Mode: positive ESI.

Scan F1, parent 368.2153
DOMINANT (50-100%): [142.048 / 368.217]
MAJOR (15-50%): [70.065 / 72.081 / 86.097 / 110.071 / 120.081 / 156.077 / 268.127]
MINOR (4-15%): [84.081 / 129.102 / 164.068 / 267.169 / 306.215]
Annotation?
Ion C16H31N3NaO5+, likely [M+Na]+ of C16H31N3O5; structure open. Likely class: Polypeptides. Another ion of the same compound would help confirm this. It comes off at 78 s.
Assigned peaks: 70.065 C4H8N+; 72.081 C4H10N+; 84.081 C5H10N+; 86.097 C5H12N+; 110.071 C5H8N3+; 120.081 C8H10N+; 142.048 C4H9NNaO3+; 156.077 C6H10N3O2+; 164.068 C7H11NNaO2+; 267.169 C12H24N2NaO3+; 268.127 C10H19N3NaO4+; 306.215 C15H29N3NaO2+ (CH2O3 lost); 368.217 precursor

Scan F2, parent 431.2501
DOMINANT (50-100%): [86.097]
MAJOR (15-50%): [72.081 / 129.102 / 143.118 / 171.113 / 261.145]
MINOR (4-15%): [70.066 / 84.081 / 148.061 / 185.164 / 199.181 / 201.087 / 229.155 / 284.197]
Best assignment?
Ion C19H35N4O7+, likely [M+H]+ of C19H34N4O7; structure open. Likely class: Polypeptides. It comes off at 78 s.
Assigned peaks: 70.066 C4H8N+; 72.081 C4H10N+; 84.081 C5H10N+; 86.097 C5H12N+; 143.118 C7H15N2O+; 148.061 C5H10NO4+; 171.113 C8H15N2O2+; 185.164 C10H21N2O+; 199.181 C11H23N2O+; 201.087 C8H13N2O4+; 229.155 C11H21N2O3+; 261.145 C11H21N2O5+; 284.197 C14H26N3O3+

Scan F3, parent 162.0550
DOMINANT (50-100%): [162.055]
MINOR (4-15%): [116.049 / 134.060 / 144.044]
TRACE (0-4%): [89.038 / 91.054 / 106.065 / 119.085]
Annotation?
Ion C9H8NO2+, likely [M+H]+ of C9H7NO2; structure open. Likely class: Quinolines and derivatives. It comes off at 79 s.
Assigned peaks: 89.038 C7H5+ (C2H3NO2 lost); 91.054 C7H7+ (C2HNO2 lost); 106.065 C7H8N+ (C2O2 lost); 116.049 C8H6N+ (CH2O2 lost); 134.060 C8H8NO+ (CO lost); 144.044 C9H6NO+ (H2O lost); 162.055 precursor
Chance of each structure for C9H7NO2 [M+H]+: Quinoline-4,8-diol, Oc1ccnc2c(O)cccc12 (0.06); quinoline-2,6-diol, Oc1ccc2nc(O)ccc2c1 (0.05); 1,5-isoquinolinediol, O=c1[nH]ccc2c(O)cccc12 (0.04); 4,6-Dihydroxyquinoline, O=c1cc[nH]c2ccc(O)cc12 (0.04); something else (0.81)

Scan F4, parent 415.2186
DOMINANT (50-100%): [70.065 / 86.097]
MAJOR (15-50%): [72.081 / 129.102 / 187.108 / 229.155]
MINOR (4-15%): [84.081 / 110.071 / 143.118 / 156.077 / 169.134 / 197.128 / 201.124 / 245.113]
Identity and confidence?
Ion C18H31N4O7+, likely [M+H]+ of C18H30N4O7; structure open. It comes off at 80 s.
Assigned peaks: 70.065 C4H8N+; 72.081 C4H10N+; 84.081 C5H10N+; 86.097 C5H12N+; 110.071 C5H8N3+; 143.118 C7H15N2O+; 156.077 C6H10N3O2+; 169.134 C9H17N2O+; 187.108 C8H15N2O3+; 197.128 C10H17N2O2+; 201.124 C9H17N2O3+; 229.155 C11H21N2O3+; 245.113 C10H17N2O5+

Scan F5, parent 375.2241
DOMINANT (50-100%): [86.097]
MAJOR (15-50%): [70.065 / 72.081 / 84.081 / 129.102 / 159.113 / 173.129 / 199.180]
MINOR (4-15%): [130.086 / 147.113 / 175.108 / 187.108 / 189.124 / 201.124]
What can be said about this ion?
Ion C16H31N4O6+, likely [M+H]+ of C16H30N4O6; structure open. Likely class: Polypeptides. It comes off at 81 s.
Assigned peaks: 70.065 C4H8N+; 72.081 C4H10N+; 84.081 C5H10N+; 86.097 C5H12N+; 130.086 C6H12NO2+; 147.113 C6H15N2O2+; 159.113 C7H15N2O2+; 173.129 C8H17N2O2+; 175.108 C7H15N2O3+; 187.108 C8H15N2O3+; 189.124 C8H17N2O3+; 199.180 C11H23N2O+; 201.124 C9H17N2O3+

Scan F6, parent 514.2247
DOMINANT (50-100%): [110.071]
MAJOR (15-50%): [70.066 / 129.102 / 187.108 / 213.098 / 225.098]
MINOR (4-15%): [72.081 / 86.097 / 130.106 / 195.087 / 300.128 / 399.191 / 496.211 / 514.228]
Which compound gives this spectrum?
Ion C20H32N7O9+, likely [M+H]+ of C20H31N7O9; structure open. Likely class: Polypeptides. It comes off at 82 s.
Assigned peaks: 70.066 C4H8N+; 72.081 C4H10N+; 86.097 C5H12N+; 110.071 C5H8N3+; 187.108 C8H15N2O3+; 195.087 C7H15O6+; 213.098 C8H13N4O3+; 514.228 precursor
Chance of each structure for C20H31N7O9 [M+H]+: CC(C)C(NC(=O)C(N)CC(=O)O)C(=O)NC(CO)C(=O)NC(Cc1cnc[nH]1)C(=O)NCC(=O)O (in silico) (0.21); something else (0.79)

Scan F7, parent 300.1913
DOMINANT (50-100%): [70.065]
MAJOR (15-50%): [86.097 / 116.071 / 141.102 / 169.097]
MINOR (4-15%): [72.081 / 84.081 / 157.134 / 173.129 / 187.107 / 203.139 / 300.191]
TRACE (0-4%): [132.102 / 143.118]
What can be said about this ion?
Ion C14H26N3O4+, likely [M+H]+ of C14H25N3O4; structure open. Likely class: Carboxylic acids and derivatives. It comes off at 84 s.
Assigned peaks: 70.065 C4H8N+; 72.081 C4H10N+; 84.081 C5H10N+; 86.097 C5H12N+; 116.071 C5H10NO2+; 141.102 C7H13N2O+; 157.134 C8H17N2O+; 169.097 C8H13N2O2+; 173.129 C8H17N2O2+; 187.107 C8H15N2O3+; 203.139 C9H19N2O3+ (C5H7NO lost); 300.191 precursor
Chance of each structure for C14H25N3O4 [M+H]+: Ala-Ile-Pro, CCC(C)C(NC(=O)C(C)N)C(=O)N1CCCC1C(=O)O (0.21); Ala-Leu-Pro, CC(C)CC(NC(=O)C(C)N)C(=O)N1CCCC1C(=O)O (0.07); something else (0.72)

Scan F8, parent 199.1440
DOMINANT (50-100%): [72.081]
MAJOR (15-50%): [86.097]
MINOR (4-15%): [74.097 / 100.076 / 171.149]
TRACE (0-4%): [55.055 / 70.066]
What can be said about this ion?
Ion formula C10H19N2O2+; adduct and structure open. It comes off at 85 s.
Assigned peaks: 72.081 C4H10N+; 74.097 C4H12N+; 86.097 C5H12N+; 100.076 C5H10NO+ (C5H9NO lost); 171.149 C9H19N2O+ (CO lost)

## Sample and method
Species: Mus musculus
Mass spectrometer: Q Exactive
Preparation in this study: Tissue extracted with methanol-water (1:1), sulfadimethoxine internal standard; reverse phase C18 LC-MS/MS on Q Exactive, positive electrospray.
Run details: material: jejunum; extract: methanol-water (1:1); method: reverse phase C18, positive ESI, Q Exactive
Data set: ABX 3D Mouse Plates 1-16
Tags: 3DMouse
